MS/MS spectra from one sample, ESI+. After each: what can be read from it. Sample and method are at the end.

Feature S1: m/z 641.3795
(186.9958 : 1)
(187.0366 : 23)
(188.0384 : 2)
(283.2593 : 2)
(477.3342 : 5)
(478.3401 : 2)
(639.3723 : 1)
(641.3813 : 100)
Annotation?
Ion C39H54NaO6+, likely [M+Na]+ of C39H54O6; structure open. Observed at 8.0 min.
Peak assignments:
187.0366 C9H8NaO3+
641.3813 precursor

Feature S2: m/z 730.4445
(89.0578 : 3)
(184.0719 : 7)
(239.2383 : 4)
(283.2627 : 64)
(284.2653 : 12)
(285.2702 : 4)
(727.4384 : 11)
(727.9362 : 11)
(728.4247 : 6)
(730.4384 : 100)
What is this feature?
Unknown. Observed at 8.1 min.

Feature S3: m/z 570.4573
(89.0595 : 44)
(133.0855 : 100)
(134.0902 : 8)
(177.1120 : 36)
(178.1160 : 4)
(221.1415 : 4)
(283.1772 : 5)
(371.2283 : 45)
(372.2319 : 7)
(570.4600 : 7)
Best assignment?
Ion C29H64NO9+, likely [M+NH4]+ of C29H60O9; structure open. Likely class: Organooxygen compounds. Observed at 8.1 min.
Structure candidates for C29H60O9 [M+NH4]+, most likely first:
CCCCCCCCCCCC(C)OCCOCCOCCOCCOCCOCCOCCOCCO (0.26)
CCCCCCCCCCCCCOCCOCCOCCOCCOCCOCCOCCOCCO (0.14)
CCCCCCCCCCC(CC)OCCOCCOCCOCCOCCOCCOCCOCCO (in silico) (0.04)
CCCCCCC(CCCCCC)OCCOCCOCCOCCOCCOCCOCCOCCO (in silico) (0.03)
not listed (0.53)
Peak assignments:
89.0595 C4H9O2+
133.0855 C6H13O3+
177.1120 C8H17O4+
371.2283 C16H35O9+
570.4600 precursor

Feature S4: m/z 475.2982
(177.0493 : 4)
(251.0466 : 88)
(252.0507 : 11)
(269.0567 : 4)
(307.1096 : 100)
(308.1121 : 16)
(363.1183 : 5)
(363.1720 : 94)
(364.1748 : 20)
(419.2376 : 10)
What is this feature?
Ion C28H44O4P+, likely [M+H]+ of C28H43O4P; structure open. Likely class: Organic phosphoric acids and derivatives. Observed at 8.3 min.
Structure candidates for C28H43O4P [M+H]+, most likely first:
bis(2,4-ditert-butylphenyl) hydrogen phosphate, CC(C)(C)c1ccc(OP(=O)(O)Oc2ccc(C(C)(C)C)cc2C(C)(C)C)c(C(C)(C)C)c1 (0.30)
bis(2,6-ditert-butylphenyl) hydrogen phosphate, CC(C)(C)c1cccc(C(C)(C)C)c1OP(=O)(O)Oc1c(C(C)(C)C)cccc1C(C)(C)C (0.07)
CC(C)(C)CC(C)(C)c1ccc(OP(=O)(O)Oc2ccc(C(C)(C)CC(C)(C)C)cc2)cc1 (0.04)
bis(3,5-ditert-butylphenyl) hydrogen phosphate, CC(C)(C)c1cc(OP(=O)(O)Oc2cc(C(C)(C)C)cc(C(C)(C)C)c2)cc(C(C)(C)C)c1 (0.03)
not listed (0.56)
Peak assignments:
251.0466 C12H12O4P+
307.1096 C16H20O4P+
363.1720 C20H28O4P+

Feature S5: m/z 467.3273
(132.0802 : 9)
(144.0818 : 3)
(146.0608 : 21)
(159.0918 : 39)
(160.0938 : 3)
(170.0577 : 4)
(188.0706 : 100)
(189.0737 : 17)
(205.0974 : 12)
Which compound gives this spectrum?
Lipid FA 18:2 amide of tryptophan (C29H42N2O3, [M+H]+), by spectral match. The chain is known only by its carbons and double bonds. Observed at 8.4 min.
Peak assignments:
132.0802 C9H10N+
159.0918 C10H11N2+
188.0706 C11H10NO2+
205.0974 C11H13N2O2+

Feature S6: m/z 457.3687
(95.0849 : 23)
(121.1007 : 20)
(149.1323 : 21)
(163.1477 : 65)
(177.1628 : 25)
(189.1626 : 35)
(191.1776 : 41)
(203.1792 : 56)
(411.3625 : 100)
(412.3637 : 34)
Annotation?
Ion C30H49O3+, likely [M+H]+ of C30H48O3; structure open. Likely class: Prenol lipids. Observed at 8.4 min.
Structure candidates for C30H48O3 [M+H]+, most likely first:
Oleanolic acid, CC1(C)CCC2(C(=O)O)CCC3(C)C(=CCC4C5(C)CCC(O)C(C)(C)C5CCC43C)C2C1 (0.30)
Ursolic acid, CC1CCC2(C(=O)O)CCC3(C)C(=CCC4C5(C)CCC(O)C(C)(C)C5CCC43C)C2C1C (0.15)
CC(C)=C1CCC2(C(=O)O)CCC3(C)C(CCC4C5(C)CCC(O)C(C)(C)C5CCC43C)C12 (0.08)
28-oxoallobetulin, CC1(C)CCC23CCC4(C)C(CCC5C6(C)CCC(O)C(C)(C)C6CCC54C)C2C1OC3=O (0.04)
Maprounic acid, CC1(C)CCC2(C(=O)O)CC=C3C(C)(CCC4C3(C)CCC3C(C)(C)C(O)CCC43C)C2C1 (0.03)
not listed (0.40)
Peak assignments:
95.0849 C7H11+
121.1007 C9H13+
149.1323 C11H17+
163.1477 C12H19+
177.1628 C13H21+
189.1626 C14H21+
203.1792 C15H23+
411.3625 C29H47O+ (CH2O2 lost)

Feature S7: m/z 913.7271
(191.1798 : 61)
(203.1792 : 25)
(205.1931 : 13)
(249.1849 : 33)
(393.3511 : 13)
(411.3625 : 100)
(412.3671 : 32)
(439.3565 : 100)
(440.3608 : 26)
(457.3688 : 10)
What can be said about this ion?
The ion is C60H97O6+. Observed at 8.4 min.
Peak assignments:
191.1798 C14H23+
203.1792 C15H23+
249.1849 C16H25O2+
393.3511 C29H45+
411.3625 C29H47O+
439.3565 C30H47O2+

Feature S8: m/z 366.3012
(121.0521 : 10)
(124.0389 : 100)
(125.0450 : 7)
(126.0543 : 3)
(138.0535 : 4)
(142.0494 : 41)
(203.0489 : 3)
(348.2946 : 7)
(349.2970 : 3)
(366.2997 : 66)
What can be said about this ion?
Ion C22H40NO3+, likely [M+H]+ of C22H39NO3; structure open. Observed at 8.5 min.
Peak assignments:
124.0389 C6H6NO2+
142.0494 C6H8NO3+
366.2997 precursor

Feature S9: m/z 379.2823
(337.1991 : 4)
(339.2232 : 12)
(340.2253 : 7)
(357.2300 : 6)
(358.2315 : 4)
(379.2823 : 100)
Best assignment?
Unknown. Observed at 8.6 min.

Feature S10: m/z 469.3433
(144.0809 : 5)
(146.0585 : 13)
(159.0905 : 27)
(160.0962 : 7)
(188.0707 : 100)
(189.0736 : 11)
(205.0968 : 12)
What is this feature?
The ion is C29H45N2O3+. Likely class: Carboxylic acids and derivatives. Observed at 8.7 min.
Peak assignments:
144.0809 C10H10N+
159.0905 C10H11N2+
188.0707 C11H10NO2+
205.0968 C11H13N2O2+

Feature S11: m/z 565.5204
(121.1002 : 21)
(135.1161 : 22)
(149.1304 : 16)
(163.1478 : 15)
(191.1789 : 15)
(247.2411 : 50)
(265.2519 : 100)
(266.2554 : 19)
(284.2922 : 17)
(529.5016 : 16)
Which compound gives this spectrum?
The ion is C36H69O4+. Observed at 9.0 min.
Peak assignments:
121.1002 C9H13+
135.1161 C10H15+
163.1478 C12H19+
191.1789 C14H23+
247.2411 C18H31+
265.2519 C18H33O+

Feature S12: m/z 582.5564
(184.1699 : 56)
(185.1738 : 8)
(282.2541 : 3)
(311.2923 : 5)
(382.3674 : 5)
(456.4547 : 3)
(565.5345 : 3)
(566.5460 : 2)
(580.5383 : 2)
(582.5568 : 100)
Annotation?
Not annotated. Observed at 9.2 min.

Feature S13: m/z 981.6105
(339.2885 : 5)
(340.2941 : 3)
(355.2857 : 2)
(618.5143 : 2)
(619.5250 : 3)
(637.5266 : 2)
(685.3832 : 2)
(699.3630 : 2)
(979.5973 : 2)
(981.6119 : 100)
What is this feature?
Unknown. Observed at 9.4 min.

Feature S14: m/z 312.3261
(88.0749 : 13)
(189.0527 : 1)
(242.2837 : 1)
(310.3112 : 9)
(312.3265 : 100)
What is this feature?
The ion is C20H42NO+. Observed at 9.4 min.
Structure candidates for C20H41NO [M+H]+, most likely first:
4-hexadecylmorpholine, CCCCCCCCCCCCCCCCN1CCOCC1 (0.14)
not listed (0.86)
Peak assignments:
88.0749 C4H10NO+
242.2837 C16H36N+ (C4H6O lost)
312.3265 precursor

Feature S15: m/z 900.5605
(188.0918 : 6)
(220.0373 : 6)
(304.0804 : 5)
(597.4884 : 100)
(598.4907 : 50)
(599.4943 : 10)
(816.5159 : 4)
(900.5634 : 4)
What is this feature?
The ion is C47H83NO13P+. Likely class: Glycerophospholipids. Observed at 9.8 min.
Peak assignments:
188.0918 C8H14NO4+
220.0373 C7H11NO5P+
304.0804 C15H14NO6+
597.4884 C39H65O4+
816.5159 C46H75NO9P+ (CH8O4 lost)
900.5634 precursor

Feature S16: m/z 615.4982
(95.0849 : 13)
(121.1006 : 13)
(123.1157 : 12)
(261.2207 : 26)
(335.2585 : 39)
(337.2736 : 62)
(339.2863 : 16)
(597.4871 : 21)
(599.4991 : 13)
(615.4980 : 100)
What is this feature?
Tentative composition C39H67O5+. Observed at 9.9 min.
Peak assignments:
95.0849 C7H11+
121.1006 C9H13+
123.1157 C9H15+
261.2207 C18H29O+
335.2585 C21H35O3+
337.2736 C21H37O3+
597.4871 C39H65O4+ (H2O lost)
615.4980 precursor

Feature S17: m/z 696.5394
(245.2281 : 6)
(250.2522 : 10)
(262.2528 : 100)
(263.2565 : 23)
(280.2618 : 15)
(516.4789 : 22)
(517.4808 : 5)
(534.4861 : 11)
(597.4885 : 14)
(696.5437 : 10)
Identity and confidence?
Ion C40H74NO8+, likely [M+H]+ of C40H73NO8; structure open. Observed at 10.0 min.
Peak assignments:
250.2522 C17H32N+
262.2528 C18H32N+
280.2618 C18H34NO+
534.4861 C34H64NO3+
597.4885 C39H65O4+ (CH9NO4 lost)
696.5437 precursor

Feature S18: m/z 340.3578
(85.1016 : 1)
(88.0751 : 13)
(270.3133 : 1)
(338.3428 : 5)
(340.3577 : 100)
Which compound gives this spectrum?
Ion C22H46NO+, likely [M+H]+ of C22H45NO; structure open. Observed at 10.0 min.
Structure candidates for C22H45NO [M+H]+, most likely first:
N-octadecylbutanamide, CCCCCCCCCCCCCCCCCCNC(=O)CCC (0.11)
4-octadecylmorpholine, CCCCCCCCCCCCCCCCCCN1CCOCC1 (0.06)
2-methyl-N-octadecylpropanamide, CCCCCCCCCCCCCCCCCCNC(=O)C(C)C (0.03)
not listed (0.80)
Peak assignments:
85.1016 C6H13+
88.0751 C4H10NO+
340.3577 precursor

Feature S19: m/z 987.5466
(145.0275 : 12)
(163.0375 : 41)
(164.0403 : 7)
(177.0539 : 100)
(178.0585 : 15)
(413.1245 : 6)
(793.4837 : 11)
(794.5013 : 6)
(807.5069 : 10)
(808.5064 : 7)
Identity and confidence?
No annotation. Observed at 10.1 min.

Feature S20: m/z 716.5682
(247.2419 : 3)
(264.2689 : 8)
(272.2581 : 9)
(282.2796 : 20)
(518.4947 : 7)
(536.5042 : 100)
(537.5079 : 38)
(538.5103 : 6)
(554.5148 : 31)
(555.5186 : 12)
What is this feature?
Ion C40H78NO9+, likely [M+H]+ of C40H77NO9; structure open. Likely class: Sphingolipids. Observed at 10.1 min.
Peak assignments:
264.2689 C18H34N+
272.2581 C16H34NO2+
282.2796 C18H36NO+
536.5042 C34H66NO3+
554.5148 C34H68NO4+

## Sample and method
Source given for the study: food metagenome
Mass spectrometer: maXis
Preparation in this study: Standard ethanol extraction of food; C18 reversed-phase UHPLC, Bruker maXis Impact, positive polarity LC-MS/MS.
Material: food
Method: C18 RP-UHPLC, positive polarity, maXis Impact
Food item: granola bar with chocolate
Extract: ethanol
Project: GFOP - Food - Plate9 complex
